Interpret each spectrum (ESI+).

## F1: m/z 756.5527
• 184.074 = 100
• 86.097 = 19 "C5H12N+"
• 125.000 = 10 "C2H6O4P+"
• 756.555 = 9 "precursor"
Result: phosphatidylcholine; PC 34:3; C42H78NO8P; [M+H]+. Elutes at 672 s.

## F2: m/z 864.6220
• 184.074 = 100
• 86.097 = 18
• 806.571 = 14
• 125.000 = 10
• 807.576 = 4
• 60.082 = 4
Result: Unknown. Elutes at 672 s.

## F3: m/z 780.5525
• 184.074 = 100
• 86.097 = 21 "C5H12N+"
• 125.000 = 11 "C2H6O4P+"
• 780.555 = 7 "precursor"
Result: [M+H]+ of PC 36:5, C44H78NO8P (rule-based lipid annotation). Elutes at 673 s.

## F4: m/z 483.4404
• 71.086 = 100 "C5H11+"
• 85.102 = 90 "C6H13+"
• 57.071 = 89 "C4H9+"
• 129.055 = 52 "C6H9O3+"
• 101.060 = 49 "C5H9O2+"
• 147.065 = 47 "C6H11O4+"
• 89.060 = 43
• 283.175 = 37
• 111.045 = 36 "C6H7O2+"
• 59.061 = 27
• 297.244 = 24 "C18H33O3+ loss of C12H26O"
• 91.933 = 19
• 88.112 = 10
• 133.086 = 9
• 468.778 = 7
• 286.962 = 7
• 87.045 = 7 "C4H7O2+"
• 439.702 = 7
Result: Likely formula C30H58O4 ([M+H]+, ion C30H59O4+). Likely class: Fatty Acyls. Elutes at 674 s.
Chance of each structure for C30H58O4 [M+H]+: 24% bis(10-methylundecyl) hexanedioate, CC(C)CCCCCCCCCOC(=O)CCCCC(=O)OCCCCCCCCCC(C)C; 9% didodecyl hexanedioate, CCCCCCCCCCCCOC(=O)CCCCC(=O)OCCCCCCCCCCCC; 5% bis(2-ethyldecyl) hexanedioate, CCCCCCCCC(CC)COC(=O)CCCCC(=O)OCC(CC)CCCCCCCC; 4% bis(2-butyloctyl) hexanedioate, CCCCCCC(CCCC)COC(=O)CCCCC(=O)OCC(CCCC)CCCCCC; 58% none of these

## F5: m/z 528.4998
• 71.086 = 100 "C5H11+"
• 57.071 = 92 "C4H9+"
• 85.102 = 68 "C6H13+"
• 129.055 = 56 "C6H9O3+"
• 311.259 = 46
• 111.045 = 45 "C6H7O2+"
• 147.065 = 39 "C6H11O4+"
• 101.060 = 36 "C5H9O2+"
• 59.061 = 29
• 88.113 = 25
• 511.475 = 22 "C32H63O4+ loss of NH3"
• 89.060 = 20
• 329.270 = 17 "C19H37O4+ loss of C13H29N"
• 91.930 = 10
• 469.333 = 6
• 505.104 = 6
• 416.227 = 5
• 127.149 = 5 "C9H19+"
Result: Composition C32H66NO4+; not identified further. Likely class: Fatty Acyls. Elutes at 674 s.

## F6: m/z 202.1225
• 202.123 = 100 "precursor"
• 174.092 = 42 "C11H12NO+ loss of C2H4"
• 175.095 = 4
Result: Composition C13H16NO+; not identified further. Likely class: Quinolines and derivatives. Elutes at 675 s.

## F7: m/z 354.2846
• 103.076 = 100 "C5H11O2+"
• 59.050 = 22 "C3H7O+"
• 87.045 = 11 "C4H7O2+"
• 175.133 = 6 "C9H19O3+ loss of C8H21NO3"
Result: Likely formula C17H36O6 ([M+NH4]+, ion C17H40NO6+). Likely class: Organooxygen compounds. Elutes at 677 s.
Chance of each structure for C17H36O6 [M+NH4]+: 42% CCCCOCCOCCOCOCCOCCOCCCC; 58% none of these

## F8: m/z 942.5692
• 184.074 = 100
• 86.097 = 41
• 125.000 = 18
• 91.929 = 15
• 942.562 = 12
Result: Unassigned. Elutes at 678 s.

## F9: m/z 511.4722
• 71.086 = 100 "C5H11+"
• 57.071 = 81 "C4H9+"
• 85.102 = 61 "C6H13+"
• 129.055 = 37 "C6H9O3+"
• 111.045 = 35 "C6H7O2+"
• 101.061 = 32 "C5H9O2+"
• 147.065 = 30 "C6H11O4+"
• 311.258 = 25 "C19H35O3+"
• 470.333 = 24
• 469.330 = 23
• 89.060 = 17
• 91.932 = 14
• 83.050 = 10 "C5H7O+"
• 99.117 = 8 "C7H15+"
• 113.133 = 5 "C8H17+"
• 133.086 = 5
Result: Composition C32H63O4+; not identified further. Likely class: Fatty Acyls. Elutes at 679 s.

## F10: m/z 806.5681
• 184.074 = 100
• 86.097 = 18 "C5H12N+"
• 125.000 = 10 "C2H6O4P+"
• 806.571 = 7 "precursor"
Result: Lipid: PC 38:6 (C46H80NO8P, [M+H]+). Elutes at 680 s.

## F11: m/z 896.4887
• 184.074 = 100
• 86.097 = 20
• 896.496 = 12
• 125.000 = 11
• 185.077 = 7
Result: No annotation. Elutes at 681 s.

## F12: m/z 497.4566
• 71.086 = 100 "C5H11+"
• 57.071 = 86 "C4H9+"
• 85.102 = 69 "C6H13+"
• 101.060 = 50 "C5H9O2+"
• 129.055 = 49 "C6H9O3+"
• 111.045 = 43 "C6H7O2+"
• 147.065 = 33 "C6H11O4+"
• 74.061 = 18
• 91.931 = 18
• 89.060 = 16
• 297.242 = 14 "C18H33O3+"
• 311.258 = 14 "C19H35O3+ loss of C12H26O"
• 99.117 = 12 "C7H15+"
• 55.055 = 10 "C4H7+"
• 113.133 = 8 "C8H17+"
• 184.074 = 5
• 59.061 = 5
• 83.050 = 5 "C5H7O+"
Result: Composition C31H61O4+; not identified further. Likely class: Fatty Acyls. Elutes at 681 s.

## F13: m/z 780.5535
• 184.074 = 100
• 86.097 = 21 "C5H12N+"
• 125.000 = 11 "C2H6O4P+"
• 780.554 = 8 "precursor"
Result: PC 36:5, C44H78NO8P, [M+H]+; phosphatidylcholine by its class-specific fragments. Only the total of carbons and double bonds is known. Elutes at 682 s.

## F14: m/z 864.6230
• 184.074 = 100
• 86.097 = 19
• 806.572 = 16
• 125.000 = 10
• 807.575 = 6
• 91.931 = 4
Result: Unassigned. Elutes at 682 s.

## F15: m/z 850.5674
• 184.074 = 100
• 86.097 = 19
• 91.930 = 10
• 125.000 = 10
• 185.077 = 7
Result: No annotation. Elutes at 682 s.

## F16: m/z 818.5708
• 184.074 = 100
• 86.097 = 27 "C5H12N+"
• 125.000 = 11 "C2H6O4P+"
• 91.930 = 10
Result: Composition C47H81NO8P+; not identified further. Elutes at 683 s.

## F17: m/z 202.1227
• 202.123 = 100 "precursor"
• 174.092 = 42 "C11H12NO+ loss of C2H4"
• 175.095 = 3
Result: Composition C13H16NO+; not identified further. Likely class: Quinolines and derivatives. Elutes at 683 s.

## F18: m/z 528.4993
• 71.086 = 100 "C5H11+"
• 57.071 = 77 "C4H9+"
• 85.102 = 64 "C6H13+"
• 311.259 = 52
• 59.061 = 45
• 129.055 = 39 "C6H9O3+"
• 91.931 = 38
• 111.044 = 35 "C6H7O2+"
• 101.060 = 34 "C5H9O2+"
• 147.065 = 26 "C6H11O4+"
• 511.473 = 26 "C32H63O4+ loss of NH3"
• 88.113 = 19
• 329.269 = 11 "C19H37O4+ loss of C13H29N"
• 89.060 = 10
• 99.117 = 9 "C7H15+"
• 469.333 = 9
• 83.050 = 5 "C5H7O+"
• 463.017 = 5
Result: Likely formula C32H62O4 ([M+NH4]+, ion C32H66NO4+). Likely class: Fatty Acyls. Elutes at 684 s.
Chance of each structure for C32H62O4 [M+NH4]+: 23% bis(11-methyldodecyl) hexanedioate, CC(C)CCCCCCCCCCOC(=O)CCCCC(=O)OCCCCCCCCCCC(C)C; 6% ditridecyl hexanedioate, CCCCCCCCCCCCCOC(=O)CCCCC(=O)OCCCCCCCCCCCCC; 5% bis(3-butylnonyl) hexanedioate, CCCCCCC(CCCC)CCOC(=O)CCCCC(=O)OCCC(CCCC)CCCCCC; 66% none of these

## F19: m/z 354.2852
• 103.076 = 100 "C5H11O2+"
• 59.050 = 20 "C3H7O+"
• 87.045 = 11 "C4H7O2+"
• 175.133 = 6 "C9H19O3+ loss of C8H21NO3"
Result: Likely formula C17H36O6 ([M+NH4]+, ion C17H40NO6+). Likely class: Organooxygen compounds. Elutes at 686 s.
Chance of each structure for C17H36O6 [M+NH4]+: 42% CCCCOCCOCCOCOCCOCCOCCCC; 58% none of these

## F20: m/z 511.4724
• 71.086 = 100 "C5H11+"
• 57.071 = 74 "C4H9+"
• 85.102 = 63 "C6H13+"
• 111.045 = 40 "C6H7O2+"
• 101.060 = 39 "C5H9O2+"
• 129.055 = 39 "C6H9O3+"
• 147.066 = 33 "C6H11O4+"
• 469.330 = 26
• 311.259 = 24 "C19H35O3+"
• 470.332 = 20
• 91.932 = 16
• 99.118 = 10 "C7H15+"
• 89.060 = 9
• 59.061 = 9
• 55.055 = 9 "C4H7+"
• 113.133 = 8 "C8H17+"
• 327.202 = 8
• 329.269 = 5 "C19H37O4+ loss of C13H26"
Result: Composition C32H63O4+; not identified further. Elutes at 688 s.

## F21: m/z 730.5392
• 184.074 = 100
• 86.097 = 15 "C5H12N+"
• 730.531 = 11
• 125.000 = 10 "C2H6O4P+"
• 185.077 = 4
• 91.934 = 4
Result: phosphatidylcholine; PC 32:2; C40H76NO8P; [M+H]+. Only the total of carbons and double bonds is known. Elutes at 688 s.

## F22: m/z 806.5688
• 184.074 = 100
• 86.097 = 17 "C5H12N+"
• 125.000 = 11 "C2H6O4P+"
• 806.571 = 7 "precursor"
Result: PC 38:6, C46H80NO8P, [M+H]+; phosphatidylcholine by its class-specific fragments. Elutes at 689 s.

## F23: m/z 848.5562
• 184.074 = 100
• 86.097 = 18 "C5H12N+"
• 125.000 = 13
• 848.564 = 8 "precursor"
• 91.934 = 7
Result: [M+K]+ of PC 38:4, C46H84NO8P. Another ion of the same compound would help confirm this. Elutes at 690 s.

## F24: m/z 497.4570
• 71.086 = 100 "C5H11+"
• 57.071 = 95 "C4H9+"
• 85.102 = 66 "C6H13+"
• 129.055 = 49 "C6H9O3+"
• 101.060 = 44 "C5H9O2+"
• 111.045 = 42 "C6H7O2+"
• 147.065 = 32 "C6H11O4+"
• 89.061 = 16
• 91.933 = 16
• 297.243 = 15 "C18H33O3+"
• 311.258 = 13 "C19H35O3+ loss of C12H26O"
• 83.050 = 10 "C5H7O+"
• 99.117 = 10 "C7H15+"
• 55.055 = 9 "C4H7+"
• 91.927 = 5
• 73.029 = 5 "C3H5O2+"
• 59.061 = 5
• 87.045 = 5 "C4H7O2+"
Result: Composition C31H61O4+; not identified further. Elutes at 691 s.

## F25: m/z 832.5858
• 184.074 = 100
• 86.097 = 22 "C5H12N+"
• 125.000 = 13 "C2H6O4P+"
• 91.933 = 10
• 185.077 = 7
• 832.581 = 7 "precursor"
• 60.082 = 5 "C3H10N+"
Result: PC 40:7, C48H82NO8P, [M+H]+; phosphatidylcholine by its class-specific fragments. Elutes at 691 s.

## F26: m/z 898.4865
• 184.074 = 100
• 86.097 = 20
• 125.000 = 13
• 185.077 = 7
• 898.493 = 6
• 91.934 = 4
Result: No annotation. Elutes at 691 s.

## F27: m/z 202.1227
• 202.123 = 100 "precursor"
• 174.092 = 42 "C11H12NO+ loss of C2H4"
• 175.095 = 4
Result: Composition C13H16NO+; not identified further. Elutes at 692 s.

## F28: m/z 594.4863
• 104.108 = 100 "C5H14NO+"
• 91.931 = 27
• 594.488 = 27 "precursor"
• 184.074 = 19
• 86.097 = 18 "C5H12N+"
• 59.061 = 4
Result: Likely formula C32H68NO6P ([M+H]+, ion C32H69NO6P+). Likely class: Glycerophospholipids. Elutes at 693 s.

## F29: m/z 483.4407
• 71.086 = 100 "C5H11+"
• 57.071 = 90 "C4H9+"
• 129.055 = 65 "C6H9O3+"
• 85.102 = 64 "C6H13+"
• 147.065 = 51 "C6H11O4+"
• 101.061 = 44 "C5H9O2+"
• 111.045 = 43 "C6H7O2+"
• 89.060 = 42
• 297.243 = 32 "C18H33O3+ loss of C12H26O"
• 283.176 = 32
• 59.061 = 29
• 91.928 = 14
• 91.934 = 13
• 133.086 = 11
• 315.252 = 8 "C18H35O4+ loss of C12H24"
• 268.806 = 7
• 99.117 = 6 "C7H15+"
• 444.771 = 6
Result: Likely formula C30H58O4 ([M+H]+, ion C30H59O4+). Likely class: Fatty Acyls. Elutes at 694 s.
Chance of each structure for C30H58O4 [M+H]+: 24% bis(10-methylundecyl) hexanedioate, CC(C)CCCCCCCCCOC(=O)CCCCC(=O)OCCCCCCCCCC(C)C; 9% didodecyl hexanedioate, CCCCCCCCCCCCOC(=O)CCCCC(=O)OCCCCCCCCCCCC; 5% bis(2-ethyldecyl) hexanedioate, CCCCCCCCC(CC)COC(=O)CCCCC(=O)OCC(CC)CCCCCCCC; 4% bis(2-butyloctyl) hexanedioate, CCCCCCC(CCCC)COC(=O)CCCCC(=O)OCC(CCCC)CCCCCC; 58% none of these

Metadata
Species: Homo sapiens
Instrument: Q-Exactive
Preparation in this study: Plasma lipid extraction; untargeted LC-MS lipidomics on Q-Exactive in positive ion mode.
Sample metadata: material: plasma; method: positive mode LC-MS, Q-Exactive; clinical group: normal control
Project: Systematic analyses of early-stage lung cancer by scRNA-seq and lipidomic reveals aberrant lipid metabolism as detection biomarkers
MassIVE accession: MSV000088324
